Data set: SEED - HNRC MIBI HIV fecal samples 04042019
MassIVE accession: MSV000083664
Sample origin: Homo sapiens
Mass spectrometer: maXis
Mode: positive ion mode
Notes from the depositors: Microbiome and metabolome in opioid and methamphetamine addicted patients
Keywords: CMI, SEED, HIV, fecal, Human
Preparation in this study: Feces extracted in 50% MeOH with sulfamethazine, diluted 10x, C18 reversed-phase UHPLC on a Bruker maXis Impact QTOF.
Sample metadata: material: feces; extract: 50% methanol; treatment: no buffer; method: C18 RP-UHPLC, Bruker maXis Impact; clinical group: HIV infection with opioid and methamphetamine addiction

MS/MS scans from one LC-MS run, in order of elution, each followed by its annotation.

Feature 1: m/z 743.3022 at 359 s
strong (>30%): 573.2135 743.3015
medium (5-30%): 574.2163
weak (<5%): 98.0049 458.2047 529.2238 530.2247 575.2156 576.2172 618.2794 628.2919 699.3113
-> C37H48N6O5S2, seen as [M+Na]+. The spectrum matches Ritonavir, CC(C)c1nc(CN(C)C(=O)NC(C(=O)NC(Cc2ccccc2)CC(O)C(Cc2ccccc2)NC(=O)OCc2cncs2)C(C)C)cs1 (MSI level 2). Belongs to Carboxylic acids and derivatives.

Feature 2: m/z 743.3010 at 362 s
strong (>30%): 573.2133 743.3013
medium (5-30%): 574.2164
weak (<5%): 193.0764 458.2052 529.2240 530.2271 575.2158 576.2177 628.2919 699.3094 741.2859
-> [M+Na]+, C37H48N6O5S2, CC(C)c1nc(CN(C)C(=O)NC(C(=O)NC(Cc2ccccc2)CC(O)C(Cc2ccccc2)NC(=O)OCc2cncs2)C(C)C)cs1, Ritonavir [level 2]. Belongs to Organic acids and derivatives > Carboxylic acids and derivatives.
Assigned peaks: 743.3013 = precursor; 699.3094 = C36H48N6NaO3S2+ loss of CO2; 193.0764 = C8H14N2NaS+

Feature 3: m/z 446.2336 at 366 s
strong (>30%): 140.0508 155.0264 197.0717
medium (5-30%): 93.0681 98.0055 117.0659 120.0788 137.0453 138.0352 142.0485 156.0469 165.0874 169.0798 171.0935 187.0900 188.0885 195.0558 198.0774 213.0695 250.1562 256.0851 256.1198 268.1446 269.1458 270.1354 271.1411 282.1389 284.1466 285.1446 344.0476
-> Not annotated.
